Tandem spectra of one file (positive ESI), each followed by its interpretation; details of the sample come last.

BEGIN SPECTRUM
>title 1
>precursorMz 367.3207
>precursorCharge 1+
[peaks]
85.1012 [696] = C6H13+
95.0855 [722] = C7H11+
97.0648 [426] = C6H9O+
97.1011 [387] = C7H13+
107.0855 [836] = C8H11+
109.1012 [430] = C8H13+
111.0804 [400] = C7H11O+
121.1011 [373] = C9H13+
153.0910 [506] = C9H13O2+
157.0860 [999] = C8H13O3+
289.2885 [365] = C21H37+ loss of C2H6O3
321.3150 [502] = C22H41O+ loss of CH2O2
349.3098 [440] = C23H41O2+ loss of H2O
367.3224 [516] = C23H43O3+ (precursor)
END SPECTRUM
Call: The ion is C23H43O3+. RT = 415 s

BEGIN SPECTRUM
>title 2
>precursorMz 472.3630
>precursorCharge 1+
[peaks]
81.0700 [437] = C6H9+
95.0855 [487] = C7H11+
113.0597 [999] = C6H9O2+
161.1326 [847] = C12H17+
163.1481 [606] = C12H19+
179.1431 [611] = C12H19O+
181.1587 [515] = C12H21O+
207.1383 [625] = C13H19O2+
239.1644 [494] = C14H23O3+
257.1743 [537] = C14H25O4+
405.3003 [785] = C25H41O4+ loss of CH9NO2
423.3102 [651] = C25H43O5+ loss of CH7NO
437.3270 [558] = C26H45O5+ loss of H2O + NH3
455.3362 [519] = C26H47O6+ loss of NH3
END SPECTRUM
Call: Ion formula probably C26H50NO6+. RT = 426 s

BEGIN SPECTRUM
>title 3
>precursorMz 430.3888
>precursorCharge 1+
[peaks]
83.0856 [103] = C6H11+
85.1013 [142] = C6H13+
99.0804 [114] = C6H11O+
109.1013 [108] = C8H13+
111.0804 [103] = C7H11O+
121.1012 [125] = C9H13+
125.0960 [255] = C8H13O+
171.1016 [999] = C9H15O3+
216.1229 [103]
289.2887 [173]
307.2991 [122]
335.3305 [252] = C23H43O+ loss of C2H9NO3
363.3259 [468] = C24H43O2+ loss of CH9NO2
381.3364 [547] = C24H45O3+ loss of CH7NO
END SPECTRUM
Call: Ion C25H52NO4+, likely [M+NH4]+ of C25H48O4; structure open. RT = 427 s

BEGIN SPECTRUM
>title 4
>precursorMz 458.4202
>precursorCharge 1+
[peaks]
83.0857 [123] = C6H11+
85.1013 [143] = C6H13+
95.0855 [124] = C7H11+
99.0805 [155] = C6H11O+
109.1011 [177] = C8H13+
121.1012 [123] = C9H13+
125.0960 [258] = C8H13O+
153.0912 [116] = C9H13O2+
171.1016 [999] = C9H15O3+
303.3045 [207]
321.3149 [173]
349.3468 [320] = C24H45O+
377.3414 [509] = C25H45O2+ loss of C2H11NO2
395.3521 [689] = C25H47O3+ loss of C2H9NO
END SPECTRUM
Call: Ion C27H56NO4+, likely [M+NH4]+ of C27H52O4; structure open. RT = 436 s

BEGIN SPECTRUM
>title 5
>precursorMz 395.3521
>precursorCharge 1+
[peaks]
81.0700 [343] = C6H9+
83.0856 [468] = C6H11+
85.1012 [669] = C6H13+
95.0855 [590] = C7H11+
97.1011 [348] = C7H13+
99.0804 [474] = C6H11O+
107.0855 [366] = C8H11+
109.1012 [616] = C8H13+
121.1011 [546] = C9H13+
125.0961 [698] = C8H13O+
171.1015 [999] = C9H15O3+
303.3040 [507] = C22H39+ loss of C3H8O3
349.3464 [892] = C24H45O+ loss of CH2O2
377.3415 [700] = C25H45O2+ loss of H2O
END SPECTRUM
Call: The ion is C25H47O3+. RT = 436 s

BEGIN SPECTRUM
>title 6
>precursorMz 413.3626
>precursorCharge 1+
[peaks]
85.1012 [216] = C6H13+
95.0856 [278] = C7H11+
97.1010 [218] = C7H13+
109.1011 [315] = C8H13+
111.0803 [211] = C7H11O+
121.1011 [274] = C9H13+
125.0961 [500] = C8H13O+
171.1015 [999] = C9H15O3+
301.9695 [345]
303.3041 [263] = C22H39+
349.3470 [294] = C24H45O+ loss of CH2O2 + H2O
377.3415 [376] = C25H45O2+ loss of 2 H2O
395.0035 [500]
395.3525 [246] = C25H47O3+ loss of H2O
END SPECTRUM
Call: Ion C25H49O4+, likely [M+H]+ of C25H48O4; structure open. RT = 436 s

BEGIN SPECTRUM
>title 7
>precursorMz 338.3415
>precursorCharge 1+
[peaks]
81.0701 [171] = C6H9+
83.0857 [369] = C6H11+
85.1014 [89] = C6H13+
95.0855 [250] = C7H11+
97.1011 [461] = C7H13+
100.0760 [85] = C5H10NO+
111.0804 [99] = C7H11O+
111.1166 [179] = C8H15+
121.1012 [101] = C9H13+
135.1171 [209] = C10H15+
149.1328 [111] = C11H17+
303.3041 [352] = C22H39+ loss of H2O + NH3
321.3154 [375] = C22H41O+ loss of NH3
338.3411 [999] = C22H44NO+ (precursor)
END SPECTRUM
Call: [M+H]+ of FA 22:1 amide, C22H43NO. RT = 441 s

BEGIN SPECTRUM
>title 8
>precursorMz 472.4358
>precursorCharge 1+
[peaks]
85.1012 [146] = C6H13+
95.0855 [131] = C7H11+
99.0805 [151] = C6H11O+
109.1010 [147] = C8H13+
113.0597 [207] = C6H9O2+
125.0958 [236] = C8H13O+
153.0909 [147] = C9H13O2+
157.0857 [174] = C8H13O3+
171.1014 [999] = C9H15O3+
317.3196 [186]
335.3301 [169]
363.3626 [247] = C25H47O+
391.3571 [613] = C26H47O2+ loss of C2H11NO2
409.3680 [904] = C26H49O3+ loss of C2H9NO
END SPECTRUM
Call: Ion C28H58NO4+, likely [M+NH4]+ of C28H54O4; structure open. RT = 448 s

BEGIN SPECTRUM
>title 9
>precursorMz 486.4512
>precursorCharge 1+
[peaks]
85.1012 [176] = C6H13+
95.0856 [143] = C7H11+
99.0804 [129] = C6H11O+
109.1012 [153] = C8H13+
111.0800 [119] = C7H11O+
121.1010 [212] = C9H13+
125.0960 [260] = C8H13O+
153.0909 [119] = C9H13O2+
171.1015 [999] = C9H15O3+
331.3351 [233]
349.3474 [152]
377.3770 [296] = C26H49O+
405.3727 [468] = C27H49O2+ loss of C2H11NO2
423.3834 [652] = C27H51O3+ loss of C2H9NO
END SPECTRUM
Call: Ion C29H60NO4+, likely [M+NH4]+ of C29H56O4; structure open. Class: Fatty Acyls. RT = 457 s

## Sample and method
Species: Homo sapiens
Instrument: Q Exactive
Clinical group: no disease reported
Extract: methanol-water (1:1)
Method: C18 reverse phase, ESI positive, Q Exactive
Material: tooth powder
Title: phase2 1000 teeth
